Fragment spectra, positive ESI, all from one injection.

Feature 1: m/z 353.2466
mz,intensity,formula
143.0845,84,C11H11+
145.1000,72,C11H13+
155.0841,17,C12H11+
157.0999,67,C12H13+
159.1155,14,C12H15+
169.0993,46,C13H13+
170.1072,20,C13H14+•
171.1156,39,C13H15+
183.1151,60,C14H15+
184.1214,18,
185.1308,52,C14H17+
193.0988,14,C15H13+
195.1157,14,C15H15+
196.1227,32,C15H16+•
197.1303,31,C15H17+
199.1455,33,C15H19+
209.1310,63,C16H17+
210.1371,27,
211.1460,20,C16H19+
223.1464,22,C17H19+
225.1629,54,C17H21+
227.1419,48,C16H19O+
235.1463,100,C18H19+
236.1510,20,
245.1523,64,C16H21O2+
249.1623,18,C19H21+
253.1566,58,C18H21O+
261.1620,17,
271.1671,51,C18H23O2+ (C6H10 lost)
283.1683,16,C19H23O2+ (C5H10 lost)
285.1833,31,C19H25O2+ (C5H8 lost)
297.1836,49,C20H25O2+ (C4H8 lost)
311.1993,18,C21H27O2+ (C3H6 lost)
317.2249,44,C24H29+ (2 H2O lost)
335.2354,36,C24H31O+ (H2O lost)
353.2469,48,C24H33O2+ (precursor)
What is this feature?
Ion formula C24H33O2+; adduct and structure open. Likely class: Steroids and steroid derivatives. May be an in-source fragment. Confidence 1.00. RT 4.9 min.

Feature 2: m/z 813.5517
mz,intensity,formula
243.1372,4,
245.1530,8,C16H21O2+
271.1683,14,C18H23O2+
307.2411,4,
317.2257,4,
335.2366,24,C24H31O+
336.2399,6,
353.2465,100,C24H33O2+
354.2500,25,
355.2544,4,
371.2572,47,C24H35O3+
372.2604,13,
373.2678,3,
389.2675,51,C24H37O4+
390.2719,14,
407.2783,21,C24H39O5+
408.2814,6,
Annotation?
Ion formula C48H77O10+; adduct and structure open. Likely class: Steroids and steroid derivatives. Confidence 1.00. RT 4.9 min.

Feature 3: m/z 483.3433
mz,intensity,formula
155.0078,7,
173.0178,6,
299.2569,55,C18H35O3+
300.2595,13,
312.2517,5,
437.2646,23,
483.3445,100,C29H48NaO4+ (precursor)
Which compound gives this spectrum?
Ion formula C29H48NaO4+; adduct and structure open. Another ion of the same compound would help confirm this. Confidence 0.94. RT 6.0 min.

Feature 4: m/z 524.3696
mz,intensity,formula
104.1054,19,C5H14NO+
105.1083,5,
124.9986,11,C2H6O4P+
184.0715,100,C5H15NO4P+
185.0769,7,
341.3075,5,
481.3549,4,
506.3534,9,C26H53NO6P+ (H2O lost)
524.3679,17,C26H55NO7P+ (precursor)
Annotation?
LPC 18:0, C26H54NO7P, [M+H]+; lysophosphatidylcholine by its class-specific fragments. Branching and the place of the chain on the backbone are not determined. RT 7.1 min.

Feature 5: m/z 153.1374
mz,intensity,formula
96.0809,8,C6H10N+ (C3H7N lost)
111.0958,5,
125.1071,14,C7H13N2+ (C2H4 lost)
153.1381,100,C9H17N2+ (precursor)
Identity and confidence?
Ion formula C9H17N2+; adduct and structure open. Likely class: Azepanes. Confidence 1.00. RT 12.1 min.

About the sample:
Species: Mus musculus
Instrument: maXis
Study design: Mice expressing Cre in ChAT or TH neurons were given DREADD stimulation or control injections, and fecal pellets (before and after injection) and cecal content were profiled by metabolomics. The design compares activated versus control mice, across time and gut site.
Sample metadata: time: post-injection day 10; material: cecal content; extract: 50% methanol; treatment: DREADD stimulation; genotype: ChAT-Cre; method: C18 UHPLC maXis positive; latitude and longitude as deposited: 34.15 N, 118.14 W
Data set: Caltech - Metabolomics Mouse Gut Samples
